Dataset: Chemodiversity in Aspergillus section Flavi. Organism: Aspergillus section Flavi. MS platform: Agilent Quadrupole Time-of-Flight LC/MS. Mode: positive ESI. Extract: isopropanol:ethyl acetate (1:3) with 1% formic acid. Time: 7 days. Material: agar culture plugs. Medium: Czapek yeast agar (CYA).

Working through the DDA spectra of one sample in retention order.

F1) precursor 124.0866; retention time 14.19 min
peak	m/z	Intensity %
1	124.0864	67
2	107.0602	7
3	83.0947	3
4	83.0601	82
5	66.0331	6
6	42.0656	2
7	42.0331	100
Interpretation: Ion formula C6H10N3+; adduct and structure open. Estimated probability 0.98.
Annotated peaks: 124.0864 = C6H10N3+ (precursor); 107.0602 = C6H7N2+ (loss of NH3); 83.0601 = C4H7N2+ (loss of C2H3N); 66.0331 = C4H4N+ (loss of C2H6N2); 42.0331 = C2H4N+ (loss of C4H6N2)

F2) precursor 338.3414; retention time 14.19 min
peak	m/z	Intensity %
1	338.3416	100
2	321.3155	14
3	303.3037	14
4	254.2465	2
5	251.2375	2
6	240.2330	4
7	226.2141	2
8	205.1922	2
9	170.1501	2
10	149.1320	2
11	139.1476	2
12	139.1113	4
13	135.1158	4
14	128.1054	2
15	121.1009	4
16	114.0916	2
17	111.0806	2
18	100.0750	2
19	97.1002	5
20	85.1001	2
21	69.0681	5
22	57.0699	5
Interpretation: Ion C22H44NO+, likely [M+H]+ of C22H43NO; structure open. Estimated probability 0.96.
Annotated peaks: 338.3416 = C22H44NO+ (precursor); 321.3155 = C22H41O+ (loss of NH3); 303.3037 = C22H39+ (loss of H2O + NH3); 254.2465 = C16H32NO+ (loss of C6H12); 149.1320 = C11H17+ (loss of C11H27NO); 139.1476 = C10H19+ (loss of C12H25NO); 139.1113 = C9H15O+ (loss of C13H29N); 135.1158 = C10H15+; 121.1009 = C9H13+; 114.0916 = C6H12NO+; 111.0806 = C7H11O+; 100.0750 = C5H10NO+; 97.1002 = C7H13+; 85.1001 = C6H13+; 57.0699 = C4H9+

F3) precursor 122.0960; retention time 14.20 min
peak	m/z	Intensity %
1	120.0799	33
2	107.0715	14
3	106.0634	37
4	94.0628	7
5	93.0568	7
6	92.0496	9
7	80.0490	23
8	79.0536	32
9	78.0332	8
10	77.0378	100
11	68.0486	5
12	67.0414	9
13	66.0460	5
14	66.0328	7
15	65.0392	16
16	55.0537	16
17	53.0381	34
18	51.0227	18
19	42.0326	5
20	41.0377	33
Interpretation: Ion C8H12N+, likely [M+H]+ of C8H11N; structure open. Class: Pyridines and derivatives. Estimated probability 0.99.
Possible structures for C8H11N [M+H]+ (probability): 2,4,6-Trimethylpyridine, Cc1cc(C)nc(C)c1 (28%); 2,3,6-trimethylpyridine, Cc1ccc(C)c(C)n1 (6%); 2,3,5-Trimethylpyridine, Cc1cnc(C)c(C)c1 (4%); not listed (62%)
Annotated peaks: 92.0496 = C6H6N+ (loss of C2H6); 80.0490 = C5H6N+ (loss of C3H6); 79.0536 = C6H7+ (loss of C2H5N); 78.0332 = C5H4N+ (loss of C3H8); 77.0378 = C6H5+ (loss of C2H7N); 68.0486 = C4H6N+ (loss of C4H6); 66.0328 = C4H4N+ (loss of C4H8); 65.0392 = C5H5+ (loss of C3H7N); 55.0537 = C4H7+ (loss of C4H5N); 53.0381 = C4H5+ (loss of C4H7N); 51.0227 = C4H3+ (loss of C4H9N); 41.0377 = C3H5+ (loss of C5H7N)

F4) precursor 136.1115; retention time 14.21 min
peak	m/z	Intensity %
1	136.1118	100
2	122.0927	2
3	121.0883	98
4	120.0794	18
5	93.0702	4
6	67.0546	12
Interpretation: Ion formula C9H14N+; adduct and structure open. Estimated probability 1.00.
Annotated peaks: 136.1118 = C9H14N+ (precursor); 121.0883 = C8H11N+•; 93.0702 = C7H9+ (loss of C2H5N); 67.0546 = C5H7+ (loss of C4H7N)

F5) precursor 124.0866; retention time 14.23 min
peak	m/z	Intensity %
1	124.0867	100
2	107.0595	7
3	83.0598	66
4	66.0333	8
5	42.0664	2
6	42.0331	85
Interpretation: Ion formula C6H10N3+; adduct and structure open. Estimated probability 1.00.
Annotated peaks: 124.0867 = C6H10N3+ (precursor); 107.0595 = C6H7N2+ (loss of NH3); 83.0598 = C4H7N2+ (loss of C2H3N); 66.0333 = C4H4N+ (loss of C2H6N2); 42.0331 = C2H4N+ (loss of C4H6N2)

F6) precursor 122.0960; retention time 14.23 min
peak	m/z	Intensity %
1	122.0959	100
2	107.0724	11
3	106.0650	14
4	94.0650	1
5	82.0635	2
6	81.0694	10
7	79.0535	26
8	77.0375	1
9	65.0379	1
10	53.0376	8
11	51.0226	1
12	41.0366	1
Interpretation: Ion formula C8H12N+; adduct and structure open. Class: Pyridines and derivatives. Estimated probability 1.00.
Annotated peaks: 122.0959 = C8H12N+ (precursor); 107.0724 = C7H9N+•; 106.0650 = C7H8N+ (loss of CH4); 94.0650 = C6H8N+ (loss of C2H4); 81.0694 = C6H9+ (loss of C2H3N); 79.0535 = C6H7+ (loss of C2H5N); 53.0376 = C4H5+ (loss of C4H7N)

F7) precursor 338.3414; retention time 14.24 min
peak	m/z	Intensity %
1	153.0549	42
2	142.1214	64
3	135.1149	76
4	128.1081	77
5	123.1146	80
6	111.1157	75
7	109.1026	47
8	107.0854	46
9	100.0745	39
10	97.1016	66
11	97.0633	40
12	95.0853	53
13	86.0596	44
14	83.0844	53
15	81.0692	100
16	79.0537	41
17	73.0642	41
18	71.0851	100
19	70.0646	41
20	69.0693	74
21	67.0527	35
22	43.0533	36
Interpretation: Ion formula C22H44NO+; adduct and structure open. Estimated probability 0.98.
Annotated peaks: 142.1214 = C8H16NO+ (loss of C14H28); 111.1157 = C8H15+; 107.0854 = C8H11+; 100.0745 = C5H10NO+; 97.1016 = C7H13+; 95.0853 = C7H11+; 86.0596 = C4H8NO+; 83.0844 = C6H11+; 81.0692 = C6H9+; 79.0537 = C6H7+; 73.0642 = C4H9O+; 71.0851 = C5H11+; 70.0646 = C4H8N+; 69.0693 = C5H9+; 43.0533 = C3H7+

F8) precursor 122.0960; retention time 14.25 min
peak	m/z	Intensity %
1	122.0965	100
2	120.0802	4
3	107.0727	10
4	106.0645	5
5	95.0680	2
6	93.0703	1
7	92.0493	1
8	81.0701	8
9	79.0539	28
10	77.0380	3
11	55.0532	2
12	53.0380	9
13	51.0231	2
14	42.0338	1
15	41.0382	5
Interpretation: Ion C8H12N+, likely [M+H]+ of C8H11N; structure open. Class: Pyridines and derivatives. Estimated probability 0.98.
Possible structures for C8H11N [M+H]+ (probability): 2,4,6-Trimethylpyridine, Cc1cc(C)nc(C)c1 (48%); 2,3,6-trimethylpyridine, Cc1ccc(C)c(C)n1 (6%); not listed (46%)
Annotated peaks: 122.0965 = C8H12N+ (precursor); 107.0727 = C7H9N+•; 106.0645 = C7H8N+ (loss of CH4); 93.0703 = C7H9+ (loss of CH3N); 81.0701 = C6H9+ (loss of C2H3N); 79.0539 = C6H7+ (loss of C2H5N); 77.0380 = C6H5+ (loss of C2H7N); 55.0532 = C4H7+ (loss of C4H5N); 53.0380 = C4H5+ (loss of C4H7N); 51.0231 = C4H3+ (loss of C4H9N); 42.0338 = C2H4N+ (loss of C6H8); 41.0382 = C3H5+ (loss of C5H7N)

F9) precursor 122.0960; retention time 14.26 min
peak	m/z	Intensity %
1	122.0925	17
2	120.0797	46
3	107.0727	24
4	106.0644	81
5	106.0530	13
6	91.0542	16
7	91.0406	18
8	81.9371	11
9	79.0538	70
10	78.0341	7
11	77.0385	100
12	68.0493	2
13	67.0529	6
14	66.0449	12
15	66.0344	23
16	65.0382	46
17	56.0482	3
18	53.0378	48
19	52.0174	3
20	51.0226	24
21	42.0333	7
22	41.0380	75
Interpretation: Ion C8H12N+, likely [M+H]+ of C8H11N; structure open. Estimated probability 0.98.
Possible structures for C8H11N [M+H]+ (probability): 2,4,6-Trimethylpyridine, Cc1cc(C)nc(C)c1 (28%); 2,3,6-trimethylpyridine, Cc1ccc(C)c(C)n1 (6%); 2,3,5-Trimethylpyridine, Cc1cnc(C)c(C)c1 (4%); not listed (62%)
Annotated peaks: 107.0727 = C7H9N+•; 106.0644 = C7H8N+ (loss of CH4); 91.0542 = C7H7+ (loss of CH5N); 79.0538 = C6H7+ (loss of C2H5N); 78.0341 = C5H4N+ (loss of C3H8); 77.0385 = C6H5+ (loss of C2H7N); 66.0344 = C4H4N+ (loss of C4H8); 65.0382 = C5H5+ (loss of C3H7N); 53.0378 = C4H5+ (loss of C4H7N); 51.0226 = C4H3+ (loss of C4H9N); 42.0333 = C2H4N+ (loss of C6H8); 41.0380 = C3H5+ (loss of C5H7N)

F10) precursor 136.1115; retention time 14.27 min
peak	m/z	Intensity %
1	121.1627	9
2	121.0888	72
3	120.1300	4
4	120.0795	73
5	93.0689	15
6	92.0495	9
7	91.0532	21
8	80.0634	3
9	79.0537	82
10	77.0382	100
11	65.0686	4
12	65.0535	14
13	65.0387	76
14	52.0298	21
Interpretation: Ion formula C9H14N+; adduct and structure open. Estimated probability 1.00.
Annotated peaks: 121.0888 = C8H11N+•; 120.0795 = C8H10N+ (loss of CH4); 93.0689 = C7H9+ (loss of C2H5N); 92.0495 = C6H6N+ (loss of C3H8); 91.0532 = C7H7+ (loss of C2H7N); 79.0537 = C6H7+ (loss of C3H7N); 77.0382 = C6H5+ (loss of C3H9N); 65.0387 = C5H5+ (loss of C4H9N)

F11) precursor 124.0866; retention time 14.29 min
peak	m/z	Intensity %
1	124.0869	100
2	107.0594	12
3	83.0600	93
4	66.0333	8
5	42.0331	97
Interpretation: Ion formula C6H10N3+; adduct and structure open. Estimated probability 1.00.
Annotated peaks: 124.0869 = C6H10N3+ (precursor); 107.0594 = C6H7N2+ (loss of NH3); 83.0600 = C4H7N2+ (loss of C2H3N); 66.0333 = C4H4N+ (loss of C2H6N2); 42.0331 = C2H4N+ (loss of C4H6N2)

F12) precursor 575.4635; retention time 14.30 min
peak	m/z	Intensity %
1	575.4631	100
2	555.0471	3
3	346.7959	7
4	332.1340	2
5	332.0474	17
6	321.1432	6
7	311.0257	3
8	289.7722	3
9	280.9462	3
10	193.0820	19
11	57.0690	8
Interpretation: No confident match or formula.

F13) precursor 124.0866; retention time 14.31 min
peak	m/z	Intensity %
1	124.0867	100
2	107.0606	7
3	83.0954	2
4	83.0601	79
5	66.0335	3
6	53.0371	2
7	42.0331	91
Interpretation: Ion formula C6H10N3+; adduct and structure open. Estimated probability 0.98.
Annotated peaks: 124.0867 = C6H10N3+ (precursor); 107.0606 = C6H7N2+ (loss of NH3); 83.0601 = C4H7N2+ (loss of C2H3N); 42.0331 = C2H4N+ (loss of C4H6N2)

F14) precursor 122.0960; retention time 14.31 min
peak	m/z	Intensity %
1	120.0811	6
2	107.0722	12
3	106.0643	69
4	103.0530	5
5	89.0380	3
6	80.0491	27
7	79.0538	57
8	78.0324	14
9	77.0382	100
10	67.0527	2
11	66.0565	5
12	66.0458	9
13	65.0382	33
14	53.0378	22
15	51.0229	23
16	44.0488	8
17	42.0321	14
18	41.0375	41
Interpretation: Ion C8H12N+, likely [M+H]+ of C8H11N; structure open. Class: Pyridines and derivatives. Estimated probability 0.99.
Possible structures for C8H11N [M+H]+ (probability): 2,4,6-Trimethylpyridine, Cc1cc(C)nc(C)c1 (28%); 2,3,6-trimethylpyridine, Cc1ccc(C)c(C)n1 (6%); 2,3,5-Trimethylpyridine, Cc1cnc(C)c(C)c1 (4%); not listed (62%)
Annotated peaks: 107.0722 = C7H9N+•; 106.0643 = C7H8N+ (loss of CH4); 80.0491 = C5H6N+ (loss of C3H6); 79.0538 = C6H7+ (loss of C2H5N); 77.0382 = C6H5+ (loss of C2H7N); 65.0382 = C5H5+ (loss of C3H7N); 53.0378 = C4H5+ (loss of C4H7N); 51.0229 = C4H3+ (loss of C4H9N); 44.0488 = C2H6N+ (loss of C6H6); 41.0375 = C3H5+ (loss of C5H7N)

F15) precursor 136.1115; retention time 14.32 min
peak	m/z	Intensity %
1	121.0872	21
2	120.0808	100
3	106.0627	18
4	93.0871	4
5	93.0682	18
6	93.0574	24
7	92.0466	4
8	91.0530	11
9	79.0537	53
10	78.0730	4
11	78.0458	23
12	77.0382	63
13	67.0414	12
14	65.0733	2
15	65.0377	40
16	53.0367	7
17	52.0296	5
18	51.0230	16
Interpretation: Ion formula C9H14N+; adduct and structure open. Estimated probability 1.00.
Annotated peaks: 120.0808 = C8H10N+ (loss of CH4); 93.0574 = C6H7N+•; 91.0530 = C7H7+ (loss of C2H7N); 79.0537 = C6H7+ (loss of C3H7N); 78.0458 = C6H6+•; 77.0382 = C6H5+ (loss of C3H9N); 65.0377 = C5H5+ (loss of C4H9N); 51.0230 = C4H3+ (loss of C5H11N)

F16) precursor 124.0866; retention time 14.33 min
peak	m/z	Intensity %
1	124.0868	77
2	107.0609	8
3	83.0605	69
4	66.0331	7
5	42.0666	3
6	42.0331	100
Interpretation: Ion formula C6H10N3+; adduct and structure open. Estimated probability 0.98.
Annotated peaks: 124.0868 = C6H10N3+ (precursor); 107.0609 = C6H7N2+ (loss of NH3); 83.0605 = C4H7N2+ (loss of C2H3N); 66.0331 = C4H4N+ (loss of C2H6N2); 42.0331 = C2H4N+ (loss of C4H6N2)

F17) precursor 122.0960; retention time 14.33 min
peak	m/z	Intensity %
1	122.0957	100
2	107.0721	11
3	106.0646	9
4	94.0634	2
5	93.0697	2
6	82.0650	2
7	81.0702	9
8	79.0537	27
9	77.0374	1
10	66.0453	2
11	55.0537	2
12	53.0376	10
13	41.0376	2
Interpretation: Ion formula C8H12N+; adduct and structure open. Class: Pyridines and derivatives. Estimated probability 1.00.
Annotated peaks: 122.0957 = C8H12N+ (precursor); 107.0721 = C7H9N+•; 106.0646 = C7H8N+ (loss of CH4); 93.0697 = C7H9+ (loss of CH3N); 82.0650 = C5H8N+ (loss of C3H4); 81.0702 = C6H9+ (loss of C2H3N); 79.0537 = C6H7+ (loss of C2H5N); 55.0537 = C4H7+ (loss of C4H5N); 53.0376 = C4H5+ (loss of C4H7N); 41.0376 = C3H5+ (loss of C5H7N)

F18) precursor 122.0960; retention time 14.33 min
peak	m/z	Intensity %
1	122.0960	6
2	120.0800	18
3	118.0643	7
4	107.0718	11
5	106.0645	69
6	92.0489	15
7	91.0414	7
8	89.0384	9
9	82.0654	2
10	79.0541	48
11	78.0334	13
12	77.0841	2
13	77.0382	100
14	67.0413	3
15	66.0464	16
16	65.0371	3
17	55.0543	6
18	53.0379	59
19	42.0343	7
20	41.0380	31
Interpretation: Ion formula C8H12N+; adduct and structure open. Class: Pyridines and derivatives. Estimated probability 1.00.
Annotated peaks: 122.0960 = C8H12N+ (precursor); 107.0718 = C7H9N+•; 106.0645 = C7H8N+ (loss of CH4); 92.0489 = C6H6N+ (loss of C2H6); 79.0541 = C6H7+ (loss of C2H5N); 78.0334 = C5H4N+ (loss of C3H8); 77.0382 = C6H5+ (loss of C2H7N); 55.0543 = C4H7+ (loss of C4H5N); 53.0379 = C4H5+ (loss of C4H7N); 42.0343 = C2H4N+ (loss of C6H8); 41.0380 = C3H5+ (loss of C5H7N)

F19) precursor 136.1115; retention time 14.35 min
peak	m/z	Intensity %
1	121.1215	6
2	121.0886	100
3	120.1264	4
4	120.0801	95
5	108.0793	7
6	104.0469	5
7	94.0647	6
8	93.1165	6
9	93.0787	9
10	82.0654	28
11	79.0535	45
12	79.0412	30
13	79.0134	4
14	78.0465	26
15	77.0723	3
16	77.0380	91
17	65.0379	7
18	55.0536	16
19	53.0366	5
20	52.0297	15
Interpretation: Ion formula C9H14N+; adduct and structure open. Estimated probability 1.00.
Annotated peaks: 121.0886 = C8H11N+•; 120.0801 = C8H10N+ (loss of CH4); 94.0647 = C6H8N+ (loss of C3H6); 82.0654 = C5H8N+ (loss of C4H6); 79.0535 = C6H7+ (loss of C3H7N); 79.0412 = C5H5N+•; 78.0465 = C6H6+•; 77.0380 = C6H5+ (loss of C3H9N); 65.0379 = C5H5+ (loss of C4H9N); 55.0536 = C4H7+ (loss of C5H7N)

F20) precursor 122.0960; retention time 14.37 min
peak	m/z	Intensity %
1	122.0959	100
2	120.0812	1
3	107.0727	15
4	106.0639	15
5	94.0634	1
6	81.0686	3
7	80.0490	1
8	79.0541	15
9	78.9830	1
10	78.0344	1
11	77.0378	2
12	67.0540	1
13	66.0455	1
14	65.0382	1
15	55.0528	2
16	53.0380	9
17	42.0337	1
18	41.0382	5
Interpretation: Ion formula C8H12N+; adduct and structure open. Class: Pyridines and derivatives. Estimated probability 1.00.
Annotated peaks: 122.0959 = C8H12N+ (precursor); 107.0727 = C7H9N+•; 106.0639 = C7H8N+ (loss of CH4); 80.0490 = C5H6N+ (loss of C3H6); 79.0541 = C6H7+ (loss of C2H5N); 78.0344 = C5H4N+ (loss of C3H8); 77.0378 = C6H5+ (loss of C2H7N); 67.0540 = C5H7+ (loss of C3H5N); 65.0382 = C5H5+ (loss of C3H7N); 53.0380 = C4H5+ (loss of C4H7N); 42.0337 = C2H4N+ (loss of C6H8); 41.0382 = C3H5+ (loss of C5H7N)

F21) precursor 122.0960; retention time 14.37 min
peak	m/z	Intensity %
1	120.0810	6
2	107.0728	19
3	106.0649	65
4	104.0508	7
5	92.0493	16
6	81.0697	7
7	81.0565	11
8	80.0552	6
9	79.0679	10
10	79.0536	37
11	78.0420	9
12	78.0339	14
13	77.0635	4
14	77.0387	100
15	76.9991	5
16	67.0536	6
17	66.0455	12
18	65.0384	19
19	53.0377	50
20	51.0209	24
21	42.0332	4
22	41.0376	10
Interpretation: Ion C8H12N+, likely [M+H]+ of C8H11N; structure open. Class: Pyridines and derivatives. Estimated probability 0.98.
Possible structures for C8H11N [M+H]+ (probability): 2,4,6-Trimethylpyridine, Cc1cc(C)nc(C)c1 (28%); 2,3,6-trimethylpyridine, Cc1ccc(C)c(C)n1 (6%); 2,3,5-Trimethylpyridine, Cc1cnc(C)c(C)c1 (4%); not listed (62%)
Annotated peaks: 107.0728 = C7H9N+•; 106.0649 = C7H8N+ (loss of CH4); 92.0493 = C6H6N+ (loss of C2H6); 81.0697 = C6H9+ (loss of C2H3N); 79.0536 = C6H7+ (loss of C2H5N); 78.0339 = C5H4N+ (loss of C3H8); 77.0387 = C6H5+ (loss of C2H7N); 67.0536 = C5H7+ (loss of C3H5N); 65.0384 = C5H5+ (loss of C3H7N); 53.0377 = C4H5+ (loss of C4H7N); 42.0332 = C2H4N+ (loss of C6H8); 41.0376 = C3H5+ (loss of C5H7N)

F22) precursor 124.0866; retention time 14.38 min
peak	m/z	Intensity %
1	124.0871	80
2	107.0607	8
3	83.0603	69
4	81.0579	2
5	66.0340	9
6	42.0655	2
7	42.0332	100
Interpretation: Ion formula C6H10N3+; adduct and structure open. Estimated probability 1.00.
Annotated peaks: 124.0871 = C6H10N3+ (precursor); 107.0607 = C6H7N2+ (loss of NH3); 83.0603 = C4H7N2+ (loss of C2H3N); 66.0340 = C4H4N+ (loss of C2H6N2); 42.0332 = C2H4N+ (loss of C4H6N2)

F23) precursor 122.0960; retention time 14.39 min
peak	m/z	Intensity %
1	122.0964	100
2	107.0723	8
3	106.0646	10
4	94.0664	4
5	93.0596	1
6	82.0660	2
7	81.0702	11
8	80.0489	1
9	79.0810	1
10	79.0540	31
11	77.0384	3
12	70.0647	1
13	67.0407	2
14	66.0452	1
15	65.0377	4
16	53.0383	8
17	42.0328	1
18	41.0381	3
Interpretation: Ion formula C8H12N+; adduct and structure open. Class: Pyridines and derivatives. Estimated probability 1.00.
Annotated peaks: 122.0964 = C8H12N+ (precursor); 107.0723 = C7H9N+•; 106.0646 = C7H8N+ (loss of CH4); 81.0702 = C6H9+ (loss of C2H3N); 80.0489 = C5H6N+ (loss of C3H6); 79.0540 = C6H7+ (loss of C2H5N); 77.0384 = C6H5+ (loss of C2H7N); 65.0377 = C5H5+ (loss of C3H7N); 53.0383 = C4H5+ (loss of C4H7N); 42.0328 = C2H4N+ (loss of C6H8); 41.0381 = C3H5+ (loss of C5H7N)

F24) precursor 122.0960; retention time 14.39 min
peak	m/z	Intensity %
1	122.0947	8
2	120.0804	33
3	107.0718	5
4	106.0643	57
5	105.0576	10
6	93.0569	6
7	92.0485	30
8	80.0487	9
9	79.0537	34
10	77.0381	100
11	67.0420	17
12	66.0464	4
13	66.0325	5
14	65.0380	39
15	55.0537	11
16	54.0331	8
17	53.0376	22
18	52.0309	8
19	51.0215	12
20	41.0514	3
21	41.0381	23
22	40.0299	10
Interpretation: Ion C8H12N+, likely [M+H]+ of C8H11N; structure open. Class: Pyridines and derivatives. Estimated probability 0.97.
Possible structures for C8H11N [M+H]+ (probability): 2,4,6-Trimethylpyridine, Cc1cc(C)nc(C)c1 (28%); 2,3,6-trimethylpyridine, Cc1ccc(C)c(C)n1 (6%); 2,3,5-Trimethylpyridine, Cc1cnc(C)c(C)c1 (4%); not listed (62%)
Annotated peaks: 122.0947 = C8H12N+ (precursor); 106.0643 = C7H8N+ (loss of CH4); 92.0485 = C6H6N+ (loss of C2H6); 80.0487 = C5H6N+ (loss of C3H6); 79.0537 = C6H7+ (loss of C2H5N); 77.0381 = C6H5+ (loss of C2H7N); 65.0380 = C5H5+ (loss of C3H7N); 55.0537 = C4H7+ (loss of C4H5N); 54.0331 = C3H4N+ (loss of C5H8); 53.0376 = C4H5+ (loss of C4H7N); 41.0381 = C3H5+ (loss of C5H7N)

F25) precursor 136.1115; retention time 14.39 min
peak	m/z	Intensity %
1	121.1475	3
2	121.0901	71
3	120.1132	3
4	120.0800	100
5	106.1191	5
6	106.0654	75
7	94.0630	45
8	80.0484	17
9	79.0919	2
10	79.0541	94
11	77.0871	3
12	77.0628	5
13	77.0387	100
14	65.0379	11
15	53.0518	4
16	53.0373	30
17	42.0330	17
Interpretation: Ion formula C9H14N+; adduct and structure open. Estimated probability 1.00.
Annotated peaks: 120.0800 = C8H10N+ (loss of CH4); 106.0654 = C7H8N+ (loss of C2H6); 80.0484 = C5H6N+ (loss of C4H8); 79.0541 = C6H7+ (loss of C3H7N); 77.0387 = C6H5+ (loss of C3H9N); 65.0379 = C5H5+ (loss of C4H9N); 42.0330 = C2H4N+ (loss of C7H10)
